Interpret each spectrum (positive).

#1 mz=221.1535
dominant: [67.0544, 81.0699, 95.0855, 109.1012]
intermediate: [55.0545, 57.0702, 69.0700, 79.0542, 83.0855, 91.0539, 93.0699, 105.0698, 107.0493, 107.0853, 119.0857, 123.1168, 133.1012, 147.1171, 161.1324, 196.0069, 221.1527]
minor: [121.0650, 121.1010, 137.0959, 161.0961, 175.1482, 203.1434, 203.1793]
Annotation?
Ion formula C14H21O2+; adduct and structure open. RT 0.1 min.
Fragment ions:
- 221.1527 = precursor
- 203.1434 = C14H19O+ (loss of H2O)
- 175.1482 = C13H19+ (loss of CH2O2)
- 161.1324 = C12H17+ (loss of C2H4O2)
- 161.0961 = C11H13O+ (loss of C3H8O)
- 147.1171 = C11H15+ (loss of C3H6O2)
- 137.0959 = C9H13O+ (loss of C5H8O)
- 133.1012 = C10H13+ (loss of C4H8O2)
- 123.1168 = C9H15+ (loss of C5H6O2)
- 121.1010 = C9H13+
- 121.0650 = C8H9O+
- 119.0857 = C9H11+
- 109.1012 = C8H13+
- 107.0853 = C8H11+
- 107.0493 = C7H7O+
- 105.0698 = C8H9+
- 95.0855 = C7H11+
- 93.0699 = C7H9+
- 91.0539 = C7H7+
- 83.0855 = C6H11+
- 81.0699 = C6H9+
- 79.0542 = C6H7+
- 69.0700 = C5H9+
- 67.0544 = C5H7+
- 57.0702 = C4H9+
- 55.0545 = C4H7+

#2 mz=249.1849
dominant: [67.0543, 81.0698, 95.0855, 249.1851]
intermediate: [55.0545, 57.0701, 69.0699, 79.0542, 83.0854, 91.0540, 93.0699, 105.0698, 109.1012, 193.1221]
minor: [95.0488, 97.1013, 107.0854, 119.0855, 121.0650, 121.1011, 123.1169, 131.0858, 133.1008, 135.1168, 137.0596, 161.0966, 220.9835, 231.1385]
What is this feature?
Ion formula C16H25O2+; adduct and structure open. RT 0.2 min.
Fragment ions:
- 249.1851 = precursor
- 193.1221 = C12H17O2+ (loss of C4H8)
- 161.0966 = C11H13O+ (loss of C5H12O)
- 137.0596 = C8H9O2+
- 135.1168 = C10H15+
- 133.1008 = C10H13+
- 131.0858 = C10H11+
- 123.1169 = C9H15+
- 121.1011 = C9H13+
- 121.0650 = C8H9O+
- 119.0855 = C9H11+
- 109.1012 = C8H13+
- 107.0854 = C8H11+
- 105.0698 = C8H9+
- 97.1013 = C7H13+
- 95.0855 = C7H11+
- 95.0488 = C6H7O+
- 93.0699 = C7H9+
- 91.0540 = C7H7+
- 83.0854 = C6H11+
- 81.0698 = C6H9+
- 79.0542 = C6H7+
- 69.0699 = C5H9+
- 67.0543 = C5H7+
- 57.0701 = C4H9+
- 55.0545 = C4H7+

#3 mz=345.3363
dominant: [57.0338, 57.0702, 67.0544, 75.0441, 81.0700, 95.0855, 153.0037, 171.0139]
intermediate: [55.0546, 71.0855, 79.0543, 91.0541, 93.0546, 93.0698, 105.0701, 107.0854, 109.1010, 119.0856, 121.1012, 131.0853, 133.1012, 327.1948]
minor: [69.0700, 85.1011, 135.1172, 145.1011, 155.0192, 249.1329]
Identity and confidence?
[M+H]+ of MG O-18:0, C21H44O3. RT 0.2 min.
Fragment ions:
- 135.1172 = C10H15+
- 121.1012 = C9H13+
- 109.1010 = C8H13+
- 107.0854 = C8H11+
- 95.0855 = C7H11+
- 93.0698 = C7H9+
- 93.0546 = C3H9O3+
- 85.1011 = C6H13+
- 81.0700 = C6H9+
- 79.0543 = C6H7+
- 75.0441 = C3H7O2+
- 71.0855 = C5H11+
- 69.0700 = C5H9+
- 67.0544 = C5H7+
- 57.0702 = C4H9+
- 57.0338 = C3H5O+
- 55.0546 = C4H7+

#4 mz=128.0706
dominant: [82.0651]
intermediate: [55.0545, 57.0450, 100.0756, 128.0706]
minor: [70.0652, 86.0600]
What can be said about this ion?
Ion formula C6H10NO2+; adduct and structure open. RT 0.2 min.
Fragment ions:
- 128.0706 = precursor
- 100.0756 = C5H10NO+ (loss of CO)
- 86.0600 = C4H8NO+ (loss of C2H2O)
- 82.0651 = C5H8N+ (loss of CH2O2)
- 70.0652 = C4H8N+ (loss of C2H2O2)
- 55.0545 = C4H7+ (loss of C2H3NO2)

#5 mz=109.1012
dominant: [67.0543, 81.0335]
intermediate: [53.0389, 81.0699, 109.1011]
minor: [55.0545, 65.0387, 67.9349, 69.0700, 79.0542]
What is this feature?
Ion formula C8H13+; adduct and structure open. RT 0.2 min.
Fragment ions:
- 109.1011 = precursor
- 81.0699 = C6H9+ (loss of C2H4)
- 79.0542 = C6H7+ (loss of C2H6)
- 69.0700 = C5H9+ (loss of C3H4)
- 67.0543 = C5H7+ (loss of C3H6)
- 65.0387 = C5H5+ (loss of C3H8)
- 55.0545 = C4H7+ (loss of C4H6)
- 53.0389 = C4H5+ (loss of C4H8)

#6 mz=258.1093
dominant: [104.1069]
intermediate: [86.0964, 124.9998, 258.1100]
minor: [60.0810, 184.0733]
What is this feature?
No confident match or formula. RT 0.2 min.

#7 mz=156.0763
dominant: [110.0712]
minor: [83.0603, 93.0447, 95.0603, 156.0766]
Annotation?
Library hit: histidine; C6H9N3O2; [M+H]+; NC(Cc1c[nH]cn1)C(=O)O. RT 0.3 min.
Fragment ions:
- 156.0766 = precursor
- 110.0712 = C5H8N3+ histidine immonium
- 95.0603 = C5H7N2+ (loss of CH3NO2)
- 93.0447 = C5H5N2+ (loss of CH5NO2)
- 83.0603 = C4H7N2+ from *Cc1c[nH]cn1

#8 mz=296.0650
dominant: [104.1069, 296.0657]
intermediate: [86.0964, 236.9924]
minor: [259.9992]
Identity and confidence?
Best structure, with high confidence: Glycero-3-phosphocholine, C[N+](C)(C)CCOP(=O)([O-])OCC(O)CO (C8H20NO6P, [M+K]+). Likely class: Glycerophospholipids. RT 0.3 min.
Fragment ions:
- 296.0657 = precursor
- 236.9924 = C5H11KO6P+ from *CCOP(=O)([O-])OCC(O)CO
- 104.1069 = C5H14NO+ choline
- 86.0964 = C5H12N+
Possible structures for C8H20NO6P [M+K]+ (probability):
- Glycero-3-phosphocholine, C[N+](C)(C)CCOP(=O)([O-])OCC(O)CO, p=95%
- something else, p=5%

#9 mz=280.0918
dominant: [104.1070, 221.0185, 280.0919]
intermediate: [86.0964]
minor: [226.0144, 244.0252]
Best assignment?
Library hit: Glycero-3-phosphocholine; C8H20NO6P; [M+Na]+; C[N+](C)(C)CCOP(=O)([O-])OCC(O)CO. Stereochemistry is not determined. RT 0.3 min.
Fragment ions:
- 280.0919 = precursor
- 221.0185 = C5H11NaO6P+ from *CCOP(=O)([O-])OCC(O)CO
- 104.1070 = C5H14NO+ choline
- 86.0964 = C5H12N+

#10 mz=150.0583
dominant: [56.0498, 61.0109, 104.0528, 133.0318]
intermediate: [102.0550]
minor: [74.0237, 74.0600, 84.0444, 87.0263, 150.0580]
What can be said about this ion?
C5H11NO2S, seen as [M+H]+. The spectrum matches Methionine, OC(=O)C(N)CCSC (MSI level 2). RT 0.3 min.
Fragment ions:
- 150.0580 = precursor
- 133.0318 = C5H9O2S+ (loss of NH3)
- 104.0528 = C4H10NS+ (loss of CH2O2)
- 102.0550 = C4H8NO2+ (loss of CH4S)
- 87.0263 = C4H7S+ (loss of CH5NO2)
- 84.0444 = C4H6NO+ (loss of CH6OS)
- 74.0600 = C3H8NO+ (loss of C2H4OS)
- 74.0237 = C2H4NO2+ (loss of C3H8S)
- 61.0109 = C2H5S+ (loss of C3H7NO2)
- 56.0498 = C3H6N+ (loss of C2H6O2S)

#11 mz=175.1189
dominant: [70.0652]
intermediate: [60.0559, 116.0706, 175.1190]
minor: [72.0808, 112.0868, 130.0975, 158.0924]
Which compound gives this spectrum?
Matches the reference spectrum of Arginine. Formula C6H14N4O2, ion [M+H]+, structure N=C(N)NCCCC(N)C(=O)O. RT 0.3 min.
Fragment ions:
- 175.1190 = precursor
- 158.0924 = C6H12N3O2+ (loss of NH3)
- 130.0975 = C5H12N3O+ (loss of CH3NO)
- 116.0706 = C5H10NO2+ from *CCCC(N)C(=O)O
- 112.0868 = C5H10N3+ (loss of CH5NO2)
- 72.0808 = C4H10N+
- 70.0652 = C4H8N+

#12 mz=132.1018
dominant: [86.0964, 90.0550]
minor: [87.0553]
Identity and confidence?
C6H14NO2+; most likely C6H13NO2 as [M+H]+. No structure assigned. Likely class: Carboxylic acids and derivatives. RT 0.4 min.
Fragment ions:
- 90.0550 = C3H8NO2+ (loss of C3H6)
- 86.0964 = C5H12N+ (loss of CH2O2)
Possible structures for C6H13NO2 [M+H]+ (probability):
- 2-(propan-2-ylamino)propanoic acid, CC(C)NC(C)C(=O)O, p=5%
- Leucine, CC(C)CC(N)C(=O)O, p=5%
- something else, p=90%

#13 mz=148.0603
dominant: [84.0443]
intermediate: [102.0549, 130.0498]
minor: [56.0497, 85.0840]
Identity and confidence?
Level 2: glutamic acid | C5H9NO4 | [M+H]+ | NC(CCC(=O)O)C(=O)O. RT 0.4 min.
Fragment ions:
- 130.0498 = C5H8NO3+ (loss of H2O)
- 102.0549 = C4H8NO2+ (loss of CH2O2)
- 84.0443 = C4H6NO+ (loss of CH2O2 + H2O)
- 56.0497 = C3H6N+ (loss of C2H4O4)

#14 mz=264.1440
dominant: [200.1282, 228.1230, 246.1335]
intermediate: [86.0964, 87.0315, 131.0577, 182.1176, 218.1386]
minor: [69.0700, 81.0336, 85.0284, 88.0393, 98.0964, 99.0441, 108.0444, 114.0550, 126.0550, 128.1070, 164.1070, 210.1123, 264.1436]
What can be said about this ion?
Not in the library, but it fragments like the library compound (CC(C)CC(NC(C=O)C(O)C(O)C(O)CO)C(=O)O) offset by -30.0106 = -CH2O. Likely C11H21NO6, observed as [M+H]+. Treat the relationship as a lead only. RT 0.4 min.
Fragment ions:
- 264.1436 = precursor
- 246.1335 = C11H20NO5+ (loss of H2O)
- 228.1230 = C11H18NO4+ (loss of 2 H2O)
- 218.1386 = C10H20NO4+ (loss of CH2O2)
- 210.1123 = C11H16NO3+ (loss of 3 H2O)
- 200.1282 = C10H18NO3+ (loss of CH2O2 + H2O)
- 182.1176 = C10H16NO2+ (loss of CH6O4)
- 164.1070 = C10H14NO+
- 128.1070 = C7H14NO+
- 126.0550 = C6H8NO2+
- 114.0550 = C5H8NO2+
- 99.0441 = C5H7O2+
- 98.0964 = C6H12N+
- 88.0393 = C3H6NO2+
- 86.0964 = C5H12N+
- 85.0284 = C4H5O2+

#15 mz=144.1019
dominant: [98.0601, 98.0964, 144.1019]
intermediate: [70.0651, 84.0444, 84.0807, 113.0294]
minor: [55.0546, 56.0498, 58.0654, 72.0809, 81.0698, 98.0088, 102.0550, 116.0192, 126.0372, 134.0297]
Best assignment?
Ion formula C7H14NO2+; adduct and structure open. RT 0.4 min.
Fragment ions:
- 144.1019 = precursor
- 102.0550 = C4H8NO2+ (loss of C3H6)
- 98.0964 = C6H12N+ (loss of CH2O2)
- 98.0601 = C5H8NO+ (loss of C2H6O)
- 84.0807 = C5H10N+ (loss of C2H4O2)
- 84.0444 = C4H6NO+ (loss of C3H8O)
- 81.0698 = C6H9+ (loss of CH5NO2)
- 72.0809 = C4H10N+ (loss of C3H4O2)
- 70.0651 = C4H8N+ (loss of C3H6O2)
- 58.0654 = C3H8N+ (loss of C4H6O2)
- 56.0498 = C3H6N+ (loss of C4H8O2)
- 55.0546 = C4H7+ (loss of C3H7NO2)

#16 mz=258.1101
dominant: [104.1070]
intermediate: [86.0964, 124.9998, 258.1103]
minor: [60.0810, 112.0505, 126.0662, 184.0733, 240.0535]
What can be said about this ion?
Unknown. RT 0.4 min.

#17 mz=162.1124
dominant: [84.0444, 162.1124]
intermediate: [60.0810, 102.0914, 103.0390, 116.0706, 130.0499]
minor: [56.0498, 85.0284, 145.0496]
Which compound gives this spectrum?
Ion formula C7H16NO3+; adduct and structure open. RT 0.4 min.
Fragment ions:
- 162.1124 = precursor
- 116.0706 = C5H10NO2+ (loss of C2H6O)
- 103.0390 = C4H7O3+ (loss of C3H9N)
- 102.0914 = C5H12NO+ (loss of C2H4O2)
- 85.0284 = C4H5O2+ (loss of C3H11NO)
- 84.0444 = C4H6NO+ (loss of C3H10O2)
- 60.0810 = C3H10N+
- 56.0498 = C3H6N+

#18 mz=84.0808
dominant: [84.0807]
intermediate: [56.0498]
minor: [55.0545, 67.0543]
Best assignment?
Ion formula C5H10N+; adduct and structure open. May be an in-source fragment. RT 0.5 min.
Fragment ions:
- 84.0807 = precursor
- 67.0543 = C5H7+ (loss of NH3)
- 56.0498 = C3H6N+ (loss of C2H4)
- 55.0545 = C4H7+ (loss of CH3N)

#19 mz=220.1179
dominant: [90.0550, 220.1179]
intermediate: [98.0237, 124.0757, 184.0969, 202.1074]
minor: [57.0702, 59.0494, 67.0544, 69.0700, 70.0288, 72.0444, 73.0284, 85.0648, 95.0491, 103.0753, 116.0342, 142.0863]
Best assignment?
[M+H]+, C9H17NO5, CC(C)(CO)C(O)C(=O)NCCC(=O)O, pantothenic acid [level 2] Regioisomers cannot be ruled out by MS2. RT 0.5 min.
Fragment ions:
- 220.1179 = precursor
- 202.1074 = C9H16NO4+ (loss of H2O)
- 184.0969 = C9H14NO3+ (loss of 2 H2O)
- 142.0863 = C7H12NO2+ (loss of C2H6O3)
- 124.0757 = C7H10NO+ (loss of C2H8O4)
- 116.0342 = C4H6NO3+ from *C(=O)NCCC(=O)O
- 103.0753 = C5H11O2+ from *C(O)C(C)(C)CO
- 98.0237 = C4H4NO2+
- 95.0491 = C6H7O+
- 90.0550 = C3H8NO2+
- 85.0648 = C5H9O+
- 73.0284 = C3H5O2+
- 72.0444 = C3H6NO+
- 70.0288 = C3H4NO+
- 69.0700 = C5H9+
- 67.0544 = C5H7+
- 59.0494 = C3H7O+
- 57.0702 = C4H9+

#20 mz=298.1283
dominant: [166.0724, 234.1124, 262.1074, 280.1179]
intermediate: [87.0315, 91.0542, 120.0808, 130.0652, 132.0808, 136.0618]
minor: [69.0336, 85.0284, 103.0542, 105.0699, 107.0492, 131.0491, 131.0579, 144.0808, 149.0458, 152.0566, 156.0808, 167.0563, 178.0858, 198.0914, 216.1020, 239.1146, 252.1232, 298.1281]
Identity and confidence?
C14H20NO6+; most likely C14H19NO6 as [M+H]+. No structure assigned. Likely class: Carboxylic acids and derivatives. RT 0.5 min.
Fragment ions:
- 298.1281 = precursor
- 280.1179 = C14H18NO5+ (loss of H2O)
- 262.1074 = C14H16NO4+ (loss of 2 H2O)
- 252.1232 = C13H18NO4+ (loss of CH2O2)
- 234.1124 = C13H16NO3+ (loss of CH2O2 + H2O)
- 216.1020 = C13H14NO2+ (loss of CH6O4)
- 198.0914 = C13H12NO+
- 178.0858 = C10H12NO2+
- 156.0808 = C11H10N+
- 144.0808 = C10H10N+
- 132.0808 = C9H10N+
- 131.0491 = C9H7O+
- 130.0652 = C9H8N+
- 120.0808 = C8H10N+
- 107.0492 = C7H7O+
- 105.0699 = C8H9+
- 103.0542 = C8H7+
- 91.0542 = C7H7+
- 85.0284 = C4H5O2+
- 69.0336 = C4H5O+
Possible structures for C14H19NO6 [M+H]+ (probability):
- O=C(O)C(Cc1ccccc1)NCC(=O)C(O)C(O)CO, p=17%
- O=C(O)C(Cc1ccccc1)NCC1(O)OCC(O)C1O, p=14%
- something else, p=69%

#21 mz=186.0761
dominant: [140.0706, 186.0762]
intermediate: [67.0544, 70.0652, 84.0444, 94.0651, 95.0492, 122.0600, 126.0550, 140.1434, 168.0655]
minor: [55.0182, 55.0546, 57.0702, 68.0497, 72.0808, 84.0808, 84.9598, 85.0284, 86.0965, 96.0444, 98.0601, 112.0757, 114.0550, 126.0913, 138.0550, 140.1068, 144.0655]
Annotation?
C8H12NO4+; most likely C8H11NO4 as [M+H]+. No structure assigned. RT 0.5 min.
Fragment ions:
- 186.0762 = precursor
- 168.0655 = C8H10NO3+ (loss of H2O)
- 144.0655 = C6H10NO3+ (loss of C2H2O)
- 140.0706 = C7H10NO2+ (loss of CH2O2)
- 138.0550 = C7H8NO2+ (loss of CH4O2)
- 126.0550 = C6H8NO2+ (loss of C2H4O2)
- 122.0600 = C7H8NO+ (loss of CH2O2 + H2O)
- 114.0550 = C5H8NO2+ (loss of C3H4O2)
- 112.0757 = C6H10NO+ (loss of C2H2O3)
- 98.0601 = C5H8NO+ (loss of C3H4O3)
- 96.0444 = C5H6NO+ (loss of C3H6O3)
- 95.0492 = C6H7O+ (loss of C2H5NO3)
- 94.0651 = C6H8N+ (loss of C2H4O4)
- 86.0965 = C5H12N+ (loss of C3O4)
- 85.0284 = C4H5O2+
- 84.0808 = C5H10N+
- 84.0444 = C4H6NO+
- 72.0808 = C4H10N+
- 70.0652 = C4H8N+
- 68.0497 = C4H6N+
- 67.0544 = C5H7+
- 57.0702 = C4H9+
- 55.0546 = C4H7+
- 55.0182 = C3H3O+
Possible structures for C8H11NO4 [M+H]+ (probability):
- 2-aminooct-4-ynedioic acid, NC(CC#CCCC(=O)O)C(=O)O, p=20%
- 3-[(E)-2-carboxyethenyl]pyrrolidine-2-carboxylic acid, O=C(O)C=CC1CCNC1C(=O)O, p=4%
- 2-amino-4-prop-1-ynylpentanedioic acid, CC#CC(CC(N)C(=O)O)C(=O)O, p=4%
- something else, p=72%

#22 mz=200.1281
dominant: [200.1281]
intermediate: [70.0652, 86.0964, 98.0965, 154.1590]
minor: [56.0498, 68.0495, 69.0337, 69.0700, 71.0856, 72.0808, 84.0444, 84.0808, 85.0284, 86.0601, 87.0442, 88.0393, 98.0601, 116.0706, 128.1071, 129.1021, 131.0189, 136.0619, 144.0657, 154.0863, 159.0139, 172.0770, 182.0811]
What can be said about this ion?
Ion formula C10H18NO3+; adduct and structure open. RT 0.5 min.
Fragment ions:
- 200.1281 = precursor
- 154.0863 = C8H12NO2+ (loss of C2H6O)
- 144.0657 = C6H10NO3+ (loss of C4H8)
- 128.1071 = C7H14NO+ (loss of C3H4O2)
- 116.0706 = C5H10NO2+ (loss of C5H8O)
- 98.0965 = C6H12N+
- 98.0601 = C5H8NO+
- 88.0393 = C3H6NO2+
- 87.0442 = C4H7O2+
- 86.0964 = C5H12N+
- 86.0601 = C4H8NO+
- 85.0284 = C4H5O2+
- 84.0808 = C5H10N+
- 84.0444 = C4H6NO+
- 72.0808 = C4H10N+
- 71.0856 = C5H11+
- 70.0652 = C4H8N+
- 69.0700 = C5H9+
- 69.0337 = C4H5O+
- 68.0495 = C4H6N+
- 56.0498 = C3H6N+

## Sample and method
Species: Mus musculus
Mass spectrometer: Q Exactive
Method: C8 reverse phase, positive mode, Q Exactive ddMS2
Setting: jejunum
Health: healthy
Time: 89 days post infection
Distance from anus: 35 cm
Material: small intestine tissue
Treatment: uninfected control
Study: Mice GIMap Small-Intestine Positive
